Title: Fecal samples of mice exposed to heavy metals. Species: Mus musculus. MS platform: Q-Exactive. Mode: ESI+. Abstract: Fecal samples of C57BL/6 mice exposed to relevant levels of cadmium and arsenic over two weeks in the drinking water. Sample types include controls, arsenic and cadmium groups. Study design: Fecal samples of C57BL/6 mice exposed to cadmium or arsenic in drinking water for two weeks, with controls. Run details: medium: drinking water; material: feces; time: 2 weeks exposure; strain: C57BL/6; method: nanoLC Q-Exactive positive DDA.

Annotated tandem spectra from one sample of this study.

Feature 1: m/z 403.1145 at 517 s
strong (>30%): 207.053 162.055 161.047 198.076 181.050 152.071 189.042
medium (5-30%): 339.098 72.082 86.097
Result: Fragments: 198.076 C9H12NO4+, 181.050 C9H9O4+, 162.055 C9H8NO2+, 152.071 C8H10NO2+. Level 4: C19H18N2O8 | [M+H]+.

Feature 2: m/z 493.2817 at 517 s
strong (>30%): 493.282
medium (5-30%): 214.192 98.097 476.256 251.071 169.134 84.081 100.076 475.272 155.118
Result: Main product ions: 476.256 C28H34N3O4+, 251.071 C16H11O3+, 214.192 C11H24N3O+, 98.097 C6H12N+. Ion C28H37N4O4+, likely [M+H]+ of C28H36N4O4; structure open.
Candidates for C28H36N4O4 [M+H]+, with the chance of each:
- O=C1C2c3cc(ccc3OC2c2ccc(O)cc2)C2CC(O)=NCCCN1CCCCNCCCN2, p=0.23
- O=C1CC2NCCCNCCCCN(CCCN1)C(=O)C=Cc1ccc(O)c(c1)Oc1ccc2cc1, p=0.17
- O=C1CC2NCCCCNCCCN(CCCN1)C(=O)C1c3cc2ccc3OC1c1ccc(O)cc1, p=0.05
- O=C1CC2NCCCNCCCCN(CCCN1)C(=O)C1c3c(cccc32)OC1c1ccc(O)cc1, p=0.04
- none of these, p=0.51

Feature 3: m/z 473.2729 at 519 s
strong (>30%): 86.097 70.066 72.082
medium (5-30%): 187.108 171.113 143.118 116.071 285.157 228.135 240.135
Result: The ion is C20H37N6O7+. Another ion of the same compound would help confirm this.

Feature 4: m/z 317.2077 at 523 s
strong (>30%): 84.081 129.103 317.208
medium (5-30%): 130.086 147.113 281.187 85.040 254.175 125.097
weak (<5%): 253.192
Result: Fragment formulas: 129.103 C6H13N2O+, 84.081 C5H10N+. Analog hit: Lys-C8:0 | CCCCCCCC(=O)NC(CCCCN)C(=O)O | [M+H]+ | delta +43.9898 | +CO2. So [M+H]+ of C15H28N2O5. Treat the relationship as a lead only.

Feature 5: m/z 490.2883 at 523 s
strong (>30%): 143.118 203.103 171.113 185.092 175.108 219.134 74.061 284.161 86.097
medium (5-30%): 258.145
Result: Ion C21H40N5O8+, likely [M+H]+ of C21H39N5O8; structure open.

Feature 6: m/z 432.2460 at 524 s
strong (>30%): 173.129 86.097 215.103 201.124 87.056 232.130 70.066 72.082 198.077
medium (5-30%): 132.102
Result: Fragment formulas: 215.103 C9H15N2O4+, 173.129 C8H17N2O2+, 86.097 C5H12N+. Ion C18H34N5O7+, likely [M+H]+ of C18H33N5O7; structure open.
Candidates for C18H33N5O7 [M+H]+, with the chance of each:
- CC(C)CC(NC(=O)C(N)CO)C(=O)NC(CC(N)=O)C(=O)NC(C(=O)O)C(C)C (in silico), p=0.09
- CCC(C)C(NC(=O)C(N)CO)C(=O)NC(CC(N)=O)C(=O)NC(C(=O)O)C(C)C (in silico), p=0.03
- none of these, p=0.88

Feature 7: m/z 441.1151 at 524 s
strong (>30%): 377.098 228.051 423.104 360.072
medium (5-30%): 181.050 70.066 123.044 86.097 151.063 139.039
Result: Assigned ions: 423.104 C18H19N2O10+, 377.098 C17H17N2O8+, 228.051 C9H10NO6+. Ion C18H21N2O11+; neutral C18H20N2O11, RDBE 10; structure open.

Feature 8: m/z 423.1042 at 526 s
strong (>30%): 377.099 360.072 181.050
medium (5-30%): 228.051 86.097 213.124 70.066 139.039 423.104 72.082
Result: Main product ions: 377.099 C17H17N2O8+, 360.072 C17H14NO8+, 181.050 C9H9O4+. Level 4: C18H19N2O10+. Possibly an in-source product of 7.
